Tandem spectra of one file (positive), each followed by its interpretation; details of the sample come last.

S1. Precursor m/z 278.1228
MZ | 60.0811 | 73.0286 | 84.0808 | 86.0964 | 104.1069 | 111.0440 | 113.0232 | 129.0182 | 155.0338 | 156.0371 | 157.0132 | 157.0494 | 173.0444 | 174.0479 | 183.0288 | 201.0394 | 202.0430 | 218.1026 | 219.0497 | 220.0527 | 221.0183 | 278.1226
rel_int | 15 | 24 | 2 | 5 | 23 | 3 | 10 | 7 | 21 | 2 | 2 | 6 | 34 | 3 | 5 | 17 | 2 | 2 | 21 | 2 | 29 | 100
assignment | C3H10N+ | C3H5O2+ | C5H10N+ (C6H10O7 lost) | C5H12N+ (C6H8O7 lost) | C5H14NO+ (C6H6O6 lost) | C6H7O2+ (C5H13NO5 lost) | C5H5O3+ (C6H15NO4 lost) | C5H5O4+ (C6H15NO3 lost) | - | - | - | C7H9O4+ (C4H11NO3 lost) | C7H9O5+ (C4H11NO2 lost) | - | C8H7O5+ (C3H13NO2 lost) | C8H9O6+ (C3H11NO lost) | - | C9H16NO5+ (C2H4O2 lost) | C8H11O7+ (C3H9N lost) | - | - | C11H20NO7+ (precursor)
ID: Composition C11H20NO7+; not identified further. (p = 0.91). RT 0.3 min.
Possible structures for C11H20NO7 [M]+ (probability): C[N+](C)(C)CCOC(=O)CC(O)(CC(=O)O)C(=O)O 0.30; C[N+](C)(C)CCOC(=O)C(O)(CC(=O)O)CC(=O)O 0.26; C[N+](C)(C)CCOC(=O)CC(C(=O)O)C(O)C(=O)O 0.06; C[N+](C)(C)CCOC(=O)C(O)C(CC(=O)O)C(=O)O 0.05; other 0.33

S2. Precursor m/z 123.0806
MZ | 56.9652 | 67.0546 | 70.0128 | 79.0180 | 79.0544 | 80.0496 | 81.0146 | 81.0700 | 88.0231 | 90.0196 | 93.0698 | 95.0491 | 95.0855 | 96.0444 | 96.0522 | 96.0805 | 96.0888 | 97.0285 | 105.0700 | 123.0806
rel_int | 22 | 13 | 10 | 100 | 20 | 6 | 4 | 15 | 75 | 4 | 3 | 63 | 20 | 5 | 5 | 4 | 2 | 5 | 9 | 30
assignment | - | C5H7+ (C3H4O lost) | - | C5H3O+ (C3H8 lost) | C6H7+ (C2H4O lost) | - | - | C6H9+ (C2H2O lost) | - | - | - | C6H7O+ (C2H4 lost) | C7H11+ (CO lost) | - | - | - | - | - | C8H9+ (H2O lost) | C8H11O+ (precursor)
ID: Composition C8H11O+; not identified further. Possibly formed in the source. (p = 1.00). RT 1.9 min.

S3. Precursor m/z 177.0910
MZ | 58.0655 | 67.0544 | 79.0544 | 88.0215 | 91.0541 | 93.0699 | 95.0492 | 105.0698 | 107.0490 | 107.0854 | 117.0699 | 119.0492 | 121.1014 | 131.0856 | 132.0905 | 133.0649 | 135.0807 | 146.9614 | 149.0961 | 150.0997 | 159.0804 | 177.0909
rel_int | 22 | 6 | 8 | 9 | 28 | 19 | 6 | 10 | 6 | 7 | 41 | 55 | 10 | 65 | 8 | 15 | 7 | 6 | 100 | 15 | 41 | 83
assignment | - | C5H7+ (C6H6O2 lost) | C6H7+ (C5H6O2 lost) | - | C7H7+ (C4H6O2 lost) | C7H9+ (C4H4O2 lost) | C6H7O+ (C5H6O lost) | C8H9+ (C3H4O2 lost) | C7H7O+ (C4H6O lost) | C8H11+ (C3H2O2 lost) | C9H9+ (C2H4O2 lost) | C8H7O+ (C3H6O lost) | - | C10H11+ (CH2O2 lost) | - | C9H9O+ (C2H4O lost) | C9H11O+ (C2H2O lost) | - | C10H13O+ (CO lost) | - | C11H11O+ (H2O lost) | C11H13O2+ (precursor)
ID: Composition C11H13O2+; not identified further. (p = 1.00). RT 2.2 min.

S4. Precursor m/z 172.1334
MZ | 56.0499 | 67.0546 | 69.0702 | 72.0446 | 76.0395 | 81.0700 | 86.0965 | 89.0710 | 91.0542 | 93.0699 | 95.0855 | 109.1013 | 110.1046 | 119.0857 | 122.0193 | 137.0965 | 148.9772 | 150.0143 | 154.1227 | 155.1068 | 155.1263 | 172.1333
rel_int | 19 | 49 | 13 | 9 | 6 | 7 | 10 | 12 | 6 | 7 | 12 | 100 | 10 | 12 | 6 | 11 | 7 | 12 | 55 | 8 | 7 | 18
assignment | C3H6N+ (C6H12O2 lost) | C5H7+ (C4H11NO2 lost) | C5H9+ (C4H9NO2 lost) | C3H6NO+ (C6H12O lost) | C2H6NO2+ (C7H12 lost) | C6H9+ (C3H9NO2 lost) | C5H12N+ (C4H6O2 lost) | - | C7H7+ (C2H11NO2 lost) | C7H9+ (C2H9NO2 lost) | C7H11+ (C2H7NO2 lost) | C8H13+ (CH5NO2 lost) | - | C9H11+ (2 H2O + NH3 lost) | - | C9H13O+ (H2O + NH3 lost) | - | - | C9H16NO+ (H2O lost) | C9H15O2+ (NH3 lost) | - | C9H18NO2+ (precursor)
ID: Composition C9H18NO2+; not identified further. (p = 1.00). RT 2.3 min.

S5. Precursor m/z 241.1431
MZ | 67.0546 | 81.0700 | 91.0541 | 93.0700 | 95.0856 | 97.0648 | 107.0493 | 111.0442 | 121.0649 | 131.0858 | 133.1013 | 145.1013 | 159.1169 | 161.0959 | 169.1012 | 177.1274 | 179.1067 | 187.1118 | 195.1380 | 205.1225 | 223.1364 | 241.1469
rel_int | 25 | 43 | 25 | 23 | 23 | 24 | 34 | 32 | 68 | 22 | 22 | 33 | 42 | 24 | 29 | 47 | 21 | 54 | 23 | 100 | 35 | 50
assignment | C5H7+ (C8H14O4 lost) | C6H9+ (C7H12O4 lost) | C7H7+ (C6H14O4 lost) | C7H9+ (C6H12O4 lost) | C7H11+ (C6H10O4 lost) | C6H9O+ (C7H12O3 lost) | C7H7O+ (C6H14O3 lost) | C6H7O2+ (C7H14O2 lost) | C8H9O+ (C5H12O3 lost) | C10H11+ (C3H10O4 lost) | C10H13+ (C3H8O4 lost) | C11H13+ (C2H8O4 lost) | C12H15+ (CH6O4 lost) | C11H13O+ (C2H8O3 lost) | C13H13+ (H8O4 lost) | C12H17O+ (CH2O2 + H2O lost) | C11H15O2+ (C2H6O2 lost) | C13H15O+ (3 H2O lost) | C12H19O2+ (CH2O2 lost) | C13H17O2+ (2 H2O lost) | - | -
ID: Likely formula C13H20O4 ([M+H]+, ion C13H21O4+). (p = 0.79). RT 2.6 min.

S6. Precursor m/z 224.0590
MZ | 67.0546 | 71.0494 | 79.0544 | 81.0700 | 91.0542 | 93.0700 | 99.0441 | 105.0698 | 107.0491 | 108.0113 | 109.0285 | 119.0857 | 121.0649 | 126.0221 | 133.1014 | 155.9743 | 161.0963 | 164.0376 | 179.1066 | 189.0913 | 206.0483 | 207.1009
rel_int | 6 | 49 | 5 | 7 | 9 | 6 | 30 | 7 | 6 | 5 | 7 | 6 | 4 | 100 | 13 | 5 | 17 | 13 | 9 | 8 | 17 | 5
assignment | C5H7+ (C2H7NO5S lost) | C4H7O+ (C3H7NO4S lost) | C6H7+ (CH7NO5S lost) | C6H9+ (CH5NO5S lost) | C7H7+ (H7NO5S lost) | C7H9+ (H5NO5S lost) | C5H7O2+ (C2H7NO3S lost) | - | C7H7O+ (H7NO4S lost) | C2H6NO2S+ (C5H8O3 lost) | C6H5O2+ (CH9NO3S lost) | - | - | C2H8NO3S+ (C5H6O2 lost) | - | - | - | C5H10NO3S+ (C2H4O2 lost) | - | - | C7H12NO4S+ (H2O lost) | -
ID: Likely formula C7H13NO5S ([M+H]+, ion C7H14NO5S+). (p = 0.98). RT 2.6 min.
Possible structures for C7H13NO5S [M+H]+ (probability): 2-(4-oxopentanoylamino)ethanesulfonic acid, CC(=O)CCC(=O)NCCS(=O)(=O)O (in silico) 0.13; other 0.87

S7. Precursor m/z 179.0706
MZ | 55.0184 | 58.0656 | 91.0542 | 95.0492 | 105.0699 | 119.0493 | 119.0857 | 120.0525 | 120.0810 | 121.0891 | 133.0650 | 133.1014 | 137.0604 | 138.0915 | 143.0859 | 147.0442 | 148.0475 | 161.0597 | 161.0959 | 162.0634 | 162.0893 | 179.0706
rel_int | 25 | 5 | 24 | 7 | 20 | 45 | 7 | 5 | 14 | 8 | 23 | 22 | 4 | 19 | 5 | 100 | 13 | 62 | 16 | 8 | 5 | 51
assignment | C3H3O+ (C7H8O2 lost) | - | C7H7+ benzyl/tropylium | C6H7O+ (C4H4O2 lost) | C8H9+ (C2H2O3 lost) | C8H7O+ (C2H4O2 lost) | - | - | - | - | C9H9O+ (CH2O2 lost) | - | C8H9O2+ (C2H2O lost) | - | - | C9H7O2+ coumaroyl acylium | - | C10H9O2+ (H2O lost) | - | - | - | C10H11O3+ (precursor)
ID: Neutral formula C10H10O3 ([M+H]+); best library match Coniferyl aldehyde, SMILES COc1cc(C=CC=O)ccc1O. A positional isomer or stereoisomer could give the same spectrum. RT 2.7 min.

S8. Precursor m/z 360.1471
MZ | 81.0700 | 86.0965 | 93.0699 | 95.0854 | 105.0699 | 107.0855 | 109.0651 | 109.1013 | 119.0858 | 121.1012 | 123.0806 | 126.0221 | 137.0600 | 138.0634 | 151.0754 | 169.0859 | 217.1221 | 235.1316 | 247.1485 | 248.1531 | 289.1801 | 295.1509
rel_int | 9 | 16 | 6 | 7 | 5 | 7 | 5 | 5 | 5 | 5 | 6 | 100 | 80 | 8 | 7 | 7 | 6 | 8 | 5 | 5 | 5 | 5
assignment | C6H9+ | C5H12N+ | C7H9+ | C7H11+ | C8H9+ | C8H11+ | C7H9O+ | C8H13+ | C9H11+ | - | C8H11O+ | C2H8NO3S+ | C8H9O2+ | - | C9H11O2+ | C9H13O3+ (C7H13NO3S lost) | C14H17O2+ (C2H9NO4S lost) | C14H19O3+ (C2H7NO3S lost) | - | - | - | -
ID: Likely formula C16H25NO6S ([M+H]+, ion C16H26NO6S+). (p = 0.93). RT 2.8 min.
Possible structures for C16H25NO6S [M+H]+ (probability): COc1cc(CCCCCCC(=O)NCCS(=O)(=O)O)ccc1O (in silico) 0.19; other 0.81

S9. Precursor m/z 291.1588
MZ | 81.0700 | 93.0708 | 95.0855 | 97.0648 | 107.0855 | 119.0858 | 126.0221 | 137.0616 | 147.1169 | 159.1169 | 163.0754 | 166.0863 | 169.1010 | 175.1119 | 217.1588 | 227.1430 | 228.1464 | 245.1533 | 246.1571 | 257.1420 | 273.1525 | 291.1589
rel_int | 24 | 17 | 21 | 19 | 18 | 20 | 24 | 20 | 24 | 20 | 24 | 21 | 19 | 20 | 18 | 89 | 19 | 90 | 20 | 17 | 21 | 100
assignment | C6H9+ | C7H9+ (C10H14O4 lost) | C7H11+ (C10H12O4 lost) | C6H9O+ (C11H14O3 lost) | C8H11+ (C9H12O4 lost) | C9H11+ (C8H12O4 lost) | - | - | C11H15+ (C6H8O4 lost) | C12H15+ (C5H8O4 lost) | C10H11O2+ (C7H12O2 lost) | - | C13H13+ (C4H10O4 lost) | C12H15O+ (C5H8O3 lost) | C15H21O+ (C2H2O3 lost) | C16H19O+ (CH2O2 + H2O lost) | - | C16H21O2+ (CH2O2 lost) | - | - | - | C17H23O4+ (precursor)
ID: Composition C17H23O4+; not identified further. (p = 1.00). RT 2.8 min.

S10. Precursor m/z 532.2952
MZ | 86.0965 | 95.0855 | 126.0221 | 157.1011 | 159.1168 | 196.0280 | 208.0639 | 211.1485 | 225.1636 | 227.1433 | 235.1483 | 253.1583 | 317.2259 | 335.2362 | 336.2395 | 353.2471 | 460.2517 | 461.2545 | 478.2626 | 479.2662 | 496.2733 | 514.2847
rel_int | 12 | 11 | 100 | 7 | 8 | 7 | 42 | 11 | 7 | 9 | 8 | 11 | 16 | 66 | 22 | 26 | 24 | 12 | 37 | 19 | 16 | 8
assignment | - | - | C2H8NO3S+ | C12H13+ | C12H15+ | - | C7H14NO4S+ | C16H19+ | C17H21+ | C16H19O+ | C18H19+ | C18H21O+ | C24H29+ | C24H31O+ (C2H15NO7S lost) | - | C24H33O2+ (C2H13NO6S lost) | C26H38NO4S+ (H8O4 lost) | - | C26H40NO5S+ (3 H2O lost) | C23H43O8S+ (C3H3N lost) | C26H42NO6S+ (2 H2O lost) | -
ID: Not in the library, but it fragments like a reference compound (CC(CCC(=O)NCCS(=O)(=O)O)C1CCC2C3C(O)CC4CC(=O)CCC4(C)C3CC(O)C12C) offset by +18.0106 = +H2O. Ion formula C26H46NO8S+. Treat the relationship as a lead only. RT 2.9 min.

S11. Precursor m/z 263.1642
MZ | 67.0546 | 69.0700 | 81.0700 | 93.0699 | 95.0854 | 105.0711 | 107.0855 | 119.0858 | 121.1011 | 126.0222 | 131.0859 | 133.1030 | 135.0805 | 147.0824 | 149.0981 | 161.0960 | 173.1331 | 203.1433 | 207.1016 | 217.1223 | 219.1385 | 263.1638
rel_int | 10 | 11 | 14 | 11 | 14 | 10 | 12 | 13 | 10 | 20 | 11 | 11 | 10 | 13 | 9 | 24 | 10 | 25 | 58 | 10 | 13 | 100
assignment | C5H7+ (C11H16O3 lost) | C5H9+ (C11H14O3 lost) | C6H9+ (C10H14O3 lost) | C7H9+ (C9H14O3 lost) | C7H11+ (C9H12O3 lost) | C8H9+ (C8H14O3 lost) | C8H11+ (C8H12O3 lost) | C9H11+ (C7H12O3 lost) | - | - | C10H11+ (C6H12O3 lost) | - | C9H11O+ (C7H12O2 lost) | - | - | C11H13O+ (C5H10O2 lost) | C13H17+ (C3H6O3 lost) | C14H19O+ (C2H4O2 lost) | C12H15O3+ (C4H8 lost) | C14H17O2+ (C2H6O lost) | C14H19O2+ (C2H4O lost) | C16H23O3+ (precursor)
ID: Composition C16H23O3+; not identified further. (p = 1.00). RT 3.0 min.

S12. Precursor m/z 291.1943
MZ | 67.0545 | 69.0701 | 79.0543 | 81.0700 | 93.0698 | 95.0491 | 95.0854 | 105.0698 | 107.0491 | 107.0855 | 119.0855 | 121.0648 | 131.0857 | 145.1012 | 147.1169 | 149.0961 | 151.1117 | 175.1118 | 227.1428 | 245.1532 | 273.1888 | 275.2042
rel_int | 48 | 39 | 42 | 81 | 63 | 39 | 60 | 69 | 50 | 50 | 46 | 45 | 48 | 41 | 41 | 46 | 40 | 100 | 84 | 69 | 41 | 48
assignment | C5H7+ | C5H9+ | C6H7+ | C6H9+ | C7H9+ (C11H18O3 lost) | C6H7O+ (C12H20O2 lost) | C7H11+ (C11H16O3 lost) | C8H9+ (C10H18O3 lost) | C7H7O+ (C11H20O2 lost) | C8H11+ (C10H16O3 lost) | C9H11+ (C9H16O3 lost) | C8H9O+ (C10H18O2 lost) | C10H11+ (C8H16O3 lost) | C11H13+ (C7H14O3 lost) | C11H15+ (C7H12O3 lost) | C10H13O+ (C8H14O2 lost) | C10H15O+ (C8H12O2 lost) | C12H15O+ (C6H12O2 lost) | C16H19O+ (C2H8O2 lost) | C16H21O2+ (C2H6O lost) | - | -
ID: Composition C18H27O3+; not identified further. (p = 0.99). RT 3.0 min.

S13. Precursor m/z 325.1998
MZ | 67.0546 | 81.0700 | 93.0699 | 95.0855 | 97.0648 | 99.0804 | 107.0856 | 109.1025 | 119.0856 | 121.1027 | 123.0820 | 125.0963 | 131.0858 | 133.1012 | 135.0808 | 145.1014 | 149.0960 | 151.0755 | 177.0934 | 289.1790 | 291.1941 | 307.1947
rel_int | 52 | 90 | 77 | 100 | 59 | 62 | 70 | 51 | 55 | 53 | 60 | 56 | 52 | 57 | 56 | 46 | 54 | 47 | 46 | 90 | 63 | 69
assignment | C5H7+ | C6H9+ | C7H9+ | C7H11+ | C6H9O+ | - | C8H11+ | - | C9H11+ | - | - | C8H13O+ | C10H11+ (C8H18O5 lost) | C10H13+ (C8H16O5 lost) | C9H11O+ (C9H18O4 lost) | C11H13+ (C7H16O5 lost) | C10H13O+ (C8H16O4 lost) | C9H11O2+ (C9H18O3 lost) | - | - | - | -
ID: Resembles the [M+H-H2O]+ spectrum of FA 18:3;O2 (m/z 293.2111); the precursor differs by +O2. Ion formula C18H29O5+. The link is tentative. RT 3.0 min.

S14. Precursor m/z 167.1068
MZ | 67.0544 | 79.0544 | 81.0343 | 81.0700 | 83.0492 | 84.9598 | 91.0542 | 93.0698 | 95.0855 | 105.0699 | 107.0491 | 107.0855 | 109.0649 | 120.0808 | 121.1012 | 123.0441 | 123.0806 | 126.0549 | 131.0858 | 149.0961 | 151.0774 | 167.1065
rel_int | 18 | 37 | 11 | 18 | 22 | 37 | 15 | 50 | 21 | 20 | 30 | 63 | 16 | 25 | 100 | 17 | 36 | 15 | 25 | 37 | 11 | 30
assignment | C5H7+ (C5H8O2 lost) | C6H7+ (C4H8O2 lost) | C5H5O+ (C5H10O lost) | C6H9+ (C4H6O2 lost) | C5H7O+ (C5H8O lost) | - | C7H7+ (C3H8O2 lost) | C7H9+ (C3H6O2 lost) | C7H11+ (C3H4O2 lost) | C8H9+ (C2H6O2 lost) | C7H7O+ (C3H8O lost) | C8H11+ (C2H4O2 lost) | C7H9O+ (C3H6O lost) | - | - | C7H7O2+ (C3H8 lost) | C8H11O+ (C2H4O lost) | - | C10H11+ (2 H2O lost) | C10H13O+ (H2O lost) | - | C10H15O2+ (precursor)
ID: The ion is best explained as C10H15O2+. RT 3.1 min.

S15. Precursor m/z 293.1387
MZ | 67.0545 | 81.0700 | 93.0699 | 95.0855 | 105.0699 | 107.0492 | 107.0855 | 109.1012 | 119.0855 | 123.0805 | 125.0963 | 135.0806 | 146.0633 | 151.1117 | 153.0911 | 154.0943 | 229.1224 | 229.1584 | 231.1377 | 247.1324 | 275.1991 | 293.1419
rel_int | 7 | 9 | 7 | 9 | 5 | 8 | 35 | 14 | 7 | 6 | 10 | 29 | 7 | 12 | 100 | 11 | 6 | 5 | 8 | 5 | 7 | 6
assignment | C5H7+ | C6H9+ | C7H9+ | C7H11+ (C9H10O5 lost) | C8H9+ (C8H12O5 lost) | C7H7O+ (C9H14O4 lost) | C8H11+ (C8H10O5 lost) | C8H13+ (C8H8O5 lost) | C9H11+ (C7H10O5 lost) | C8H11O+ (C8H10O4 lost) | C8H13O+ (C8H8O4 lost) | C9H11O+ (C7H10O4 lost) | - | C10H15O+ (C6H6O4 lost) | C9H13O2+ (C7H8O3 lost) | - | C15H17O2+ (CH2O2 + H2O lost) | - | C15H19O2+ (CH2O3 lost) | C15H19O3+ (CH2O2 lost) | - | -
ID: Tentative composition C16H21O5+. (p = 0.80). RT 3.2 min.

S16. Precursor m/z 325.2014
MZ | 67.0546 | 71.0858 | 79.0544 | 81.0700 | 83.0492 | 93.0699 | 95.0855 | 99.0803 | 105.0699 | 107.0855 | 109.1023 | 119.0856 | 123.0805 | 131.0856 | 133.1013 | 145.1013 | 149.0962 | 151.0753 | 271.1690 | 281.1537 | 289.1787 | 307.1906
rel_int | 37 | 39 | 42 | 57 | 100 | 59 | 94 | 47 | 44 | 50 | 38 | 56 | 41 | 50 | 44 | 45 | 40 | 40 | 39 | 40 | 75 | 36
assignment | C5H7+ | C5H11+ | C6H7+ | C6H9+ | C5H7O+ | C7H9+ | C7H11+ | C6H11O+ | C8H9+ | C8H11+ | C8H13+ | C9H11+ | C8H11O+ | C10H11+ (C8H18O5 lost) | C10H13+ (C8H16O5 lost) | C11H13+ (C7H16O5 lost) | C10H13O+ (C8H16O4 lost) | C9H11O2+ (C9H18O3 lost) | C18H23O2+ (3 H2O lost) | - | C18H25O3+ (2 H2O lost) | C18H27O4+ (H2O lost)
ID: Composition C18H29O5+; not identified further. (p = 1.00). RT 3.5 min.

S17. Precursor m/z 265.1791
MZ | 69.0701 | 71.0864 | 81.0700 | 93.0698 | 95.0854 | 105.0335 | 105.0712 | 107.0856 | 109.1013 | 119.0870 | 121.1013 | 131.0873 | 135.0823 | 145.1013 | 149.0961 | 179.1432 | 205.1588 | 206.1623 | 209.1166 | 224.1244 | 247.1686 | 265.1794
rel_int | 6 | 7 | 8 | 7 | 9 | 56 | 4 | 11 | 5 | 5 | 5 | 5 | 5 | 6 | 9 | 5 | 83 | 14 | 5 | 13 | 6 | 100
assignment | C5H9+ (C11H16O3 lost) | C5H11+ (C11H14O3 lost) | C6H9+ (C10H16O3 lost) | C7H9+ (C9H16O3 lost) | C7H11+ (C9H14O3 lost) | C7H5O+ (C9H20O2 lost) | - | C8H11+ (C8H14O3 lost) | C8H13+ (C8H12O3 lost) | - | - | - | - | C11H13+ (C5H12O3 lost) | C10H13O+ (C6H12O2 lost) | C12H19O+ (C4H6O2 lost) | C14H21O+ (C2H4O2 lost) | - | C12H17O3+ (C4H8 lost) | - | C16H23O2+ (H2O lost) | C16H25O3+ (precursor)
ID: Composition C16H25O3+; not identified further. (p = 1.00). RT 3.7 min.

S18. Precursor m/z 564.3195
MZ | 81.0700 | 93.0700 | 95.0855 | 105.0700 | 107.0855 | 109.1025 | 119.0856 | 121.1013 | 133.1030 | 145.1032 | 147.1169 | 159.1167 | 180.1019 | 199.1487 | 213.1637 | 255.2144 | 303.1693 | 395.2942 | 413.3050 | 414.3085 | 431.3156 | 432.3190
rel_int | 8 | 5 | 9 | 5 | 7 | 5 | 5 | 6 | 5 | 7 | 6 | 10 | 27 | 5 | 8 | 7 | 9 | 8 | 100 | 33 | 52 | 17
assignment | C6H9+ | C7H9+ | C7H11+ | C8H9+ | C8H11+ | C8H13+ | C9H11+ | - | - | - | C11H15+ | C12H15+ | C10H14NO2+ | C15H19+ | C16H21+ | C16H31S+ | - | - | C24H45O3S+ (C3H5NO6 lost) | - | C24H47O4S+ (C3H3NO5 lost) | -
ID: Composition C27H50NO9S+; not identified further. (p = 0.98). RT 3.9 min.

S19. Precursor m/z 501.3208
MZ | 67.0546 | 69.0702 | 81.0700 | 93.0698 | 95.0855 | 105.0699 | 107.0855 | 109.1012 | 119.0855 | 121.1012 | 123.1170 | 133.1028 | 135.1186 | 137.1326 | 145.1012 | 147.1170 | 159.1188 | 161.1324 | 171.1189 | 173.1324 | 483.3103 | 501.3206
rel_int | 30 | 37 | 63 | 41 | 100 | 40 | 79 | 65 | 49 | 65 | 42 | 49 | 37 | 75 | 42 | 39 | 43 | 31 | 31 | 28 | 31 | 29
assignment | C5H7+ | C5H9+ | C6H9+ | C7H9+ | C7H11+ | C8H9+ | C8H11+ | C8H13+ | C9H11+ | - | C9H15+ | - | - | C10H17+ | C11H13+ | C11H15+ | - | C12H17+ | - | C13H17+ | C30H43O5+ (H2O lost) | C30H45O6+ (precursor)
ID: Composition C30H45O6+; not identified further. (p = 0.99). RT 4.6 min.

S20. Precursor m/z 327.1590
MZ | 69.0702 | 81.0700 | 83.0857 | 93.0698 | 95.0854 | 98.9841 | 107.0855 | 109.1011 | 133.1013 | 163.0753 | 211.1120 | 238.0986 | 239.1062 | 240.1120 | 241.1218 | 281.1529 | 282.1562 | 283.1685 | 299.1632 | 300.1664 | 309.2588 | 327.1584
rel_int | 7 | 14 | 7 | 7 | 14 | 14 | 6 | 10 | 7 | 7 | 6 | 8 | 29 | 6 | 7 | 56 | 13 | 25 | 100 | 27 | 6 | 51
assignment | C5H9+ | C6H9+ | C6H11+ | C7H9+ | C7H11+ | - | C8H11+ | C8H13+ | C10H13+ (C10H10O4 lost) | C10H11O2+ (C10H12O2 lost) | C15H15O+ (C5H8O3 lost) | - | C16H15O2+ (C4H8O2 lost) | - | C16H17O2+ (C4H6O2 lost) | C19H21O2+ (CH2O2 lost) | - | C19H23O2+ (CO2 lost) | C19H23O3+ (CO lost) | - | - | C20H23O4+ (precursor)
ID: Composition C20H23O4+; not identified further. (p = 1.00). RT 4.8 min.
Possible structures for C20H22O4 [M+H]+ (probability): triptonolide, CC(C)c1ccc2c(c1O)C(=O)CC1C3=C(CCC21C)C(=O)OC3 0.23; CC(C)C1=CC2=CC3OC(=O)C4(C)CCC=C(C2=C(O)C1=O)C34C 0.11; CC(C)c1cc2c(cc1O)C1(C)CCCC3(C)C(=O)OC(=C31)C2=O 0.09; Triptoquinonide, CC(C)C1=CC(=O)C2=C(CCC3C4=C(CCC23C)C(=O)OC4)C1=O 0.05; other 0.52

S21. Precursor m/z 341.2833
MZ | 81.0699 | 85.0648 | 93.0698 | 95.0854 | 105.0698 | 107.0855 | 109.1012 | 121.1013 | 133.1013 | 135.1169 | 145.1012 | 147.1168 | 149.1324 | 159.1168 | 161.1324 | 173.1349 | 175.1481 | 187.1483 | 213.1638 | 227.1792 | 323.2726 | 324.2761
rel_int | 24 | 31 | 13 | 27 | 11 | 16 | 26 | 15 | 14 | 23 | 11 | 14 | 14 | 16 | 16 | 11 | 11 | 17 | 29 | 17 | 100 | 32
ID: Unknown. RT 5.4 min.

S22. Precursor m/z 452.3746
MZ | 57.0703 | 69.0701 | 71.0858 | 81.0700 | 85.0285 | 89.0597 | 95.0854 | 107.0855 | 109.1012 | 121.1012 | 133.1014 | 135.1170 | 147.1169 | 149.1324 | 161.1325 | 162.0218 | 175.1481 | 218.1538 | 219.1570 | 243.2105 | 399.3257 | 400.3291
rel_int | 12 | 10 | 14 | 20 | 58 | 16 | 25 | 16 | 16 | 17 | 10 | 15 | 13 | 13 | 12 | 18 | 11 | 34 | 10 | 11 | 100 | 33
assignment | C4H9+ | C5H9+ | C5H11+ | C6H9+ | C4H5O2+ | - | C7H11+ | C8H11+ | C8H13+ | - | C10H13+ | C10H15+ | C11H15+ | C11H17+ | C12H17+ | - | C13H19+ | C14H20NO+ | - | C18H27+ | C27H43O2+ (2 H2O + NH3 lost) | -
ID: Composition C27H50NO4+; not identified further. Class: Steroids and steroid derivatives. (p = 0.92). RT 5.4 min.

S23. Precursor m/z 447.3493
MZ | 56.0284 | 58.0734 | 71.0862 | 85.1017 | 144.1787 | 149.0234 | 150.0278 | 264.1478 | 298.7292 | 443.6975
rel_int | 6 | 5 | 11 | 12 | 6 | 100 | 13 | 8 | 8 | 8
assignment | - | - | C5H11+ | C6H13+ | - | C8H5O3+ | - | - | - | -
ID: Likely formula C28H46O4 ([M+H]+, ion C28H47O4+). (p = 0.95). RT 6.5 min.

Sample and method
Source: Mus musculus
Mass spectrometer: Q-Exactive
Preparation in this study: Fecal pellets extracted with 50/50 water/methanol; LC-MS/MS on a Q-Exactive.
Sample: treatment: intermittent hypoxia (IHH); medium: high-fat diet; latitude and longitude as deposited: 32.84 N, 117.26 W; genotype: LDLR knockout; dose: 4 weeks; material: feces; setting: In chamber; extract: 50/50 water/methanol; cage: 9; time: collection 5
Project: Mouse Fecal Metabolites
Accession: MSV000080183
